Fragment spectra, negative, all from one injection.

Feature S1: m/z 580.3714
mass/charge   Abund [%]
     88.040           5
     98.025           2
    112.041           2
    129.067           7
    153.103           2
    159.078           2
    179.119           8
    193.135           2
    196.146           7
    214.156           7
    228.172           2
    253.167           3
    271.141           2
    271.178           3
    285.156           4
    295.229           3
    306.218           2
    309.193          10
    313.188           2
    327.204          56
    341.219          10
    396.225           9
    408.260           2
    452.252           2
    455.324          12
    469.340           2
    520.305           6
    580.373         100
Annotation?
Best ion formula, uncertain: C29H50N5O7-. (p = 0.84).
Annotated peaks: m/z 88.040 C3H6NO2-; m/z 129.067 C5H9N2O2-; m/z 179.119 C10H15N2O-; m/z 196.146 C10H18N3O-; m/z 214.156 C10H20N3O2-; m/z 228.172 C11H22N3O2-; m/z 253.167 C12H21N4O2-; m/z 271.178 C12H23N4O3-; m/z 285.156 C12H21N4O4-; m/z 295.229 C18H31O3-; m/z 309.193 C15H25N4O3-; m/z 327.204 C15H27N4O4-; m/z 341.219 C16H29N4O4-; m/z 396.225 C18H30N5O5- loss of C11H20O2; m/z 452.252 C21H34N5O6- loss of C8H16O; m/z 455.324 C23H43N4O5- loss of C6H7NO2; m/z 580.373 C29H50N5O7- precursor

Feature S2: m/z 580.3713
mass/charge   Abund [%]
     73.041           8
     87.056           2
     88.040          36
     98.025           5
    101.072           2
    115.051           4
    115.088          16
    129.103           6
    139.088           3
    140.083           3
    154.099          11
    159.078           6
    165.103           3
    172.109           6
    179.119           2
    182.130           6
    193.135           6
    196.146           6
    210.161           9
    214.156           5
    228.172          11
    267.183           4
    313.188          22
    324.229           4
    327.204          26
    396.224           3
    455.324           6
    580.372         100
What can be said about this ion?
C29H50N5O7-; most likely C29H51N5O7 as [M-H]-. No structure assigned. Class: Peptidomimetics. (p = 0.96).
Annotated peaks: m/z 73.041 C2H5N2O-; m/z 87.056 C3H7N2O-; m/z 88.040 C3H6NO2-; m/z 98.025 C4H4NO2-; m/z 101.072 C4H9N2O-; m/z 115.051 C4H7N2O2-; m/z 115.088 C5H11N2O-; m/z 129.103 C6H13N2O-; m/z 139.088 C7H11N2O-; m/z 140.083 C6H10N3O-; m/z 154.099 C7H12N3O-; m/z 159.078 C6H11N2O3-; m/z 165.103 C9H13N2O-; m/z 172.109 C7H14N3O2-; m/z 179.119 C10H15N2O-; m/z 182.130 C9H16N3O-; m/z 193.135 C11H17N2O-; m/z 196.146 C10H18N3O-; m/z 210.161 C11H20N3O-; m/z 214.156 C10H20N3O2-; m/z 228.172 C11H22N3O2-; m/z 267.183 C13H23N4O2-; m/z 313.188 C14H25N4O4-; m/z 324.229 C17H30N3O3-; m/z 327.204 C15H27N4O4-; m/z 455.324 C23H43N4O5- loss of C6H7NO2; m/z 580.372 C29H50N5O7- precursor

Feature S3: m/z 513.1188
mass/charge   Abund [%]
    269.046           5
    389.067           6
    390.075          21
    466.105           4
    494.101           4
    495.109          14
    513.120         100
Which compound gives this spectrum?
C29H21O9-; most likely C29H22O9 as [M-H]-. No structure assigned. (p = 0.83).
Annotated peaks: m/z 269.046 C15H9O5-; m/z 389.067 C22H13O7- loss of C7H8O2; m/z 390.075 C22H14O7-•; m/z 466.105 C28H18O7-•; m/z 494.101 C29H18O8-•; m/z 495.109 C29H19O8- loss of H2O; m/z 513.120 C29H21O9- precursor

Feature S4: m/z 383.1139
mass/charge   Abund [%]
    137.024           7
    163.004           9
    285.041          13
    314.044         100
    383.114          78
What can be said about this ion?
C21H19O7-; most likely C21H20O7 as [M-H]-. No structure assigned. (p = 0.95).
Annotated peaks: m/z 137.024 C7H5O3-; m/z 285.041 C15H9O6- loss of C6H10O; m/z 314.044 C16H10O7-•; m/z 383.114 C21H19O7- precursor

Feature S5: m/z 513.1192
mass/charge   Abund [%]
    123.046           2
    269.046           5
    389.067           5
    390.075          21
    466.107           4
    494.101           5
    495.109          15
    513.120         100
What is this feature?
C29H21O9-; most likely C29H22O9 as [M-H]-. No structure assigned. (p = 0.83).
Annotated peaks: m/z 123.046 C7H7O2-; m/z 269.046 C15H9O5-; m/z 389.067 C22H13O7- loss of C7H8O2; m/z 390.075 C22H14O7-•; m/z 466.107 C28H18O7-•; m/z 494.101 C29H18O8-•; m/z 495.109 C29H19O8- loss of H2O; m/z 513.120 C29H21O9- precursor

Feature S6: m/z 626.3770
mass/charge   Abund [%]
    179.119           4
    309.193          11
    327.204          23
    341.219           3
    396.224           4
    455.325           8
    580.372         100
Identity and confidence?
Ion formula C30H52N5O9-; adduct and structure open. (p = 0.99).
Annotated peaks: m/z 179.119 C10H15N2O-; m/z 309.193 C15H25N4O3-; m/z 327.204 C15H27N4O4-; m/z 455.325 C23H43N4O5- loss of C7H9NO4; m/z 580.372 C29H50N5O7- loss of CH2O2

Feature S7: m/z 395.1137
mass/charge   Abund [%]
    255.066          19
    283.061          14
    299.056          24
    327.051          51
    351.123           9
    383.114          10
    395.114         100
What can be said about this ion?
Ion formula C22H19O7-; adduct and structure open. (p = 0.99).
Annotated peaks: m/z 255.066 C15H11O4- loss of C7H8O3; m/z 283.061 C16H11O5- loss of C6H8O2; m/z 299.056 C16H11O6- loss of C6H8O; m/z 327.051 C17H11O7- loss of C5H8; m/z 351.123 C21H19O5- loss of CO2; m/z 395.114 C22H19O7- precursor

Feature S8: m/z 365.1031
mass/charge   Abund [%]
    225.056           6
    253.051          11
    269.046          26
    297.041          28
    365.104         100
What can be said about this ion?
C21H17O6-; most likely C21H18O6 as [M-H]-. No structure assigned. (p = 0.96).
Annotated peaks: m/z 225.056 C14H9O3- loss of C7H8O3; m/z 253.051 C15H9O4- loss of C6H8O2; m/z 269.046 C15H9O5- loss of C6H8O; m/z 297.041 C16H9O6- loss of C5H8; m/z 365.104 C21H17O6- precursor

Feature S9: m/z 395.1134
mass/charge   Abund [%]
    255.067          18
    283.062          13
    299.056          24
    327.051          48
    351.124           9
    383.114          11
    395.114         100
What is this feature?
Ion formula C22H19O7-; adduct and structure open. (p = 0.99).
Annotated peaks: m/z 255.067 C15H11O4- loss of C7H8O3; m/z 283.062 C16H11O5- loss of C6H8O2; m/z 299.056 C16H11O6- loss of C6H8O; m/z 327.051 C17H11O7- loss of C5H8; m/z 351.124 C21H19O5- loss of CO2; m/z 395.114 C22H19O7- precursor

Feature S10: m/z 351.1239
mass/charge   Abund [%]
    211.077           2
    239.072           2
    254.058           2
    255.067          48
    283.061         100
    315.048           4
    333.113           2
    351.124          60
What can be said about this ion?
Ion formula C21H19O5-; adduct and structure open. (p = 0.98).
Annotated peaks: m/z 255.067 C15H11O4- loss of C6H8O; m/z 283.061 C16H11O5- loss of C5H8; m/z 351.124 C21H19O5- precursor

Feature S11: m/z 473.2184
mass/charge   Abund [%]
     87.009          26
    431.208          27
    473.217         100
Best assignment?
Ion formula C26H33O8-; adduct and structure open. (p = 0.98).
Annotated peaks: m/z 87.009 C3H3O3-; m/z 431.208 C24H31O7- loss of C2H2O; m/z 473.217 C26H33O8- precursor

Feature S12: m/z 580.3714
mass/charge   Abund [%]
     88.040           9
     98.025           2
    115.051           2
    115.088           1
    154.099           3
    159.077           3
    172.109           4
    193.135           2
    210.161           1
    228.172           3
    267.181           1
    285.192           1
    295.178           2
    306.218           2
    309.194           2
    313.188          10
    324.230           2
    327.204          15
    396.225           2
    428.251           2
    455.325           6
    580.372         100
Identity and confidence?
C29H50N5O7-; most likely C29H51N5O7 as [M-H]-. No structure assigned. (p = 0.96).
Annotated peaks: m/z 88.040 C3H6NO2-; m/z 98.025 C4H4NO2-; m/z 115.051 C4H7N2O2-; m/z 115.088 C5H11N2O-; m/z 154.099 C7H12N3O-; m/z 159.077 C6H11N2O3-; m/z 172.109 C7H14N3O2-; m/z 193.135 C11H17N2O-; m/z 210.161 C11H20N3O-; m/z 228.172 C11H22N3O2-; m/z 267.181 C12H27O6-; m/z 285.192 C13H25N4O3-; m/z 295.178 C14H23N4O3-; m/z 306.218 C17H28N3O2-; m/z 309.194 C15H25N4O3-; m/z 313.188 C14H25N4O4-; m/z 324.230 C17H30N3O3-; m/z 327.204 C15H27N4O4-; m/z 396.225 C18H30N5O5- loss of C11H20O2; m/z 428.251 C19H34N5O6- loss of C10H16O; m/z 455.325 C23H43N4O5- loss of C6H7NO2; m/z 580.372 C29H50N5O7- precursor

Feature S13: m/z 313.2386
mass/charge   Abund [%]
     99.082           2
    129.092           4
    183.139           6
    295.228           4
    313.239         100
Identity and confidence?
Ion formula C18H33O4-; adduct and structure open. (p = 1.00).
Annotated peaks: m/z 99.082 C6H11O-; m/z 129.092 C7H13O2- loss of C11H20O2; m/z 183.139 C11H19O2- loss of C7H14O2; m/z 295.228 C18H31O3- loss of H2O; m/z 313.239 C18H33O4- precursor

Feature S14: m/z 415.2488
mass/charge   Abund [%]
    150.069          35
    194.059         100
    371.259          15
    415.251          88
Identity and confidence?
C25H35O5-; most likely C25H36O5 as [M-H]-. No structure assigned. (p = 0.98).
Annotated peaks: m/z 150.069 C9H10O2-•; m/z 194.059 C10H10O4-•; m/z 371.259 C24H35O3- loss of CO2; m/z 415.251 C25H35O5- precursor
Structure candidates for C25H36O5 [M-H]-, most likely first: CC(=CCC1(C)C(=O)C(C)=C(O)C(C(=O)O)=C1C)CCC=C(C)CCC1OC1(C)C 0.21; COC(=O)C1=C(C)C(C)(CC=C(C)CCC=C(C)CCC2OC2(C)C)C(=O)C=C1O 0.04; CC1=C2OC3(CC2(C)C(C)=C(C(=O)O)C1=O)C(C)CCC1C(C)(C)C(O)CCC13C 0.03; something else 0.72

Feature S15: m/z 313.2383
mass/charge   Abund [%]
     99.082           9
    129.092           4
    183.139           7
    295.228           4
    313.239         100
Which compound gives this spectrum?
Ion formula C18H33O4-; adduct and structure open. Class: Fatty Acyls. (p = 1.00).
Annotated peaks: m/z 99.082 C6H11O-; m/z 129.092 C7H13O2- loss of C11H20O2; m/z 183.139 C11H19O2- loss of C7H14O2; m/z 295.228 C18H31O3- loss of H2O; m/z 313.239 C18H33O4- precursor

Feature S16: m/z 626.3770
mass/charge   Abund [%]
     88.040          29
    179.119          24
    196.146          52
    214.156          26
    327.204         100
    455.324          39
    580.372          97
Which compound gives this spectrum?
Ion formula C30H52N5O9-; adduct and structure open. (p = 0.98).
Annotated peaks: m/z 88.040 C3H6NO2-; m/z 179.119 C10H15N2O-; m/z 196.146 C10H18N3O-; m/z 214.156 C10H20N3O2-; m/z 327.204 C15H27N4O4-; m/z 455.324 C23H43N4O5- loss of C7H9NO4; m/z 580.372 C29H50N5O7- loss of CH2O2

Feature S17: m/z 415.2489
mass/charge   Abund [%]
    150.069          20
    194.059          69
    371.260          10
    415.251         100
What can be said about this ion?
C25H35O5-; most likely C25H36O5 as [M-H]-. No structure assigned. (p = 0.98).
Annotated peaks: m/z 150.069 C9H10O2-•; m/z 194.059 C10H10O4-•; m/z 371.260 C24H35O3- loss of CO2; m/z 415.251 C25H35O5- precursor
Structure candidates for C25H36O5 [M-H]-, most likely first: CC(=CCC1(C)C(=O)C(C)=C(O)C(C(=O)O)=C1C)CCC=C(C)CCC1OC1(C)C 0.21; COC(=O)C1=C(C)C(C)(CC=C(C)CCC=C(C)CCC2OC2(C)C)C(=O)C=C1O 0.04; CC1=C2OC3(CC2(C)C(C)=C(C(=O)O)C1=O)C(C)CCC1C(C)(C)C(O)CCC13C 0.03; something else 0.72

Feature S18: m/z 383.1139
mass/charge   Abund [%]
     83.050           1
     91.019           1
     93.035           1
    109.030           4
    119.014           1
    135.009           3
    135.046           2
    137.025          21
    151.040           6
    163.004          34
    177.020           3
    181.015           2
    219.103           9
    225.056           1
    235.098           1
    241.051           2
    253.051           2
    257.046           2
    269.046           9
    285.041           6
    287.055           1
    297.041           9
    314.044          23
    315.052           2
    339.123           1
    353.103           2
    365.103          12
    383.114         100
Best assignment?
Ion formula C21H19O7-; adduct and structure open. (p = 1.00).
Annotated peaks: m/z 109.030 C6H5O2-; m/z 135.046 C8H7O2-; m/z 137.025 C7H5O3-; m/z 151.040 C8H7O3-; m/z 177.020 C9H5O4-; m/z 181.015 C8H5O5-; m/z 219.103 C13H15O3- loss of C8H4O4; m/z 241.051 C14H9O4- loss of C7H10O3; m/z 253.051 C15H9O4- loss of C6H10O3; m/z 257.046 C14H9O5- loss of C7H10O2; m/z 269.046 C15H9O5- loss of C6H10O2; m/z 285.041 C15H9O6- loss of C6H10O; m/z 297.041 C16H9O6- loss of C5H10O; m/z 314.044 C16H10O7-•; m/z 315.052 C16H11O7- loss of C5H8; m/z 353.103 C20H17O6- loss of CH2O; m/z 365.103 C21H17O6- loss of H2O; m/z 383.114 C21H19O7- precursor

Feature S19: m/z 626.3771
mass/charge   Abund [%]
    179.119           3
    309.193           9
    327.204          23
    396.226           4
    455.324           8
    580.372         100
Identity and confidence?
Ion formula C30H52N5O9-; adduct and structure open. (p = 0.99).
Annotated peaks: m/z 309.193 C15H25N4O3-; m/z 327.204 C15H27N4O4-; m/z 396.226 C18H30N5O5-; m/z 455.324 C23H43N4O5- loss of C7H9NO4; m/z 580.372 C29H50N5O7- loss of CH2O2

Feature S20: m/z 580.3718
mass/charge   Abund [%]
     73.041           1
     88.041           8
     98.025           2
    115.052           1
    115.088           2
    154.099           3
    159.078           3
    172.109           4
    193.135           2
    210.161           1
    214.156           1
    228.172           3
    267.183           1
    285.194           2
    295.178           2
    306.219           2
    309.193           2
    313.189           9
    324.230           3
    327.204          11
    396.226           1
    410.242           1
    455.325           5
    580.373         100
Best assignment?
C29H50N5O7-; most likely C29H51N5O7 as [M-H]-. No structure assigned. (p = 0.96).
Annotated peaks: m/z 73.041 C2H5N2O-; m/z 88.041 C3H6NO2-; m/z 98.025 C4H4NO2-; m/z 115.052 C4H7N2O2-; m/z 115.088 C5H11N2O-; m/z 154.099 C7H12N3O-; m/z 159.078 C6H11N2O3-; m/z 172.109 C7H14N3O2-; m/z 193.135 C11H17N2O-; m/z 210.161 C11H20N3O-; m/z 214.156 C10H20N3O2-; m/z 228.172 C11H22N3O2-; m/z 267.183 C13H23N4O2-; m/z 285.194 C13H25N4O3-; m/z 295.178 C14H23N4O3-; m/z 306.219 C17H28N3O2-; m/z 313.189 C14H25N4O4-; m/z 324.230 C17H30N3O3-; m/z 327.204 C15H27N4O4-; m/z 396.226 C18H30N5O5- loss of C11H20O2; m/z 410.242 C19H32N5O5- loss of C10H18O2; m/z 455.325 C23H43N4O5- loss of C6H7NO2; m/z 580.373 C29H50N5O7- precursor

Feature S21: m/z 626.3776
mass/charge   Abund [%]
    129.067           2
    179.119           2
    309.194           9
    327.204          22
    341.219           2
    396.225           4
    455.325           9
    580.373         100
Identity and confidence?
Ion formula C30H52N5O9-; adduct and structure open. Class: Peptidomimetics. (p = 0.99).
Annotated peaks: m/z 309.194 C15H25N4O3-; m/z 327.204 C15H27N4O4-; m/z 455.325 C23H43N4O5- loss of C7H9NO4; m/z 580.373 C29H50N5O7- loss of CH2O2

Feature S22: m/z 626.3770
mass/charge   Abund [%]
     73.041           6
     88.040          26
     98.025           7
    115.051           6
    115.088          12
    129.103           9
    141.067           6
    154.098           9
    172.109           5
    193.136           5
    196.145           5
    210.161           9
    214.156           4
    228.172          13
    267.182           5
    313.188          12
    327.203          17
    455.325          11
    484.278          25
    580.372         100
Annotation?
Ion formula C30H52N5O9-; adduct and structure open. (p = 0.99).
Annotated peaks: m/z 73.041 C2H5N2O-; m/z 88.040 C3H6NO2-; m/z 98.025 C4H4NO2-; m/z 115.051 C4H7N2O2-; m/z 115.088 C5H11N2O-; m/z 129.103 C6H13N2O-; m/z 141.067 C6H9N2O2-; m/z 154.098 C7H12N3O-; m/z 172.109 C7H14N3O2-; m/z 193.136 C11H17N2O-; m/z 196.145 C10H18N3O-; m/z 210.161 C11H20N3O-; m/z 214.156 C10H20N3O2-; m/z 228.172 C11H22N3O2-; m/z 267.182 C13H23N4O2-; m/z 484.278 C22H38N5O7- loss of C8H14O2; m/z 580.372 C29H50N5O7- loss of CH2O2
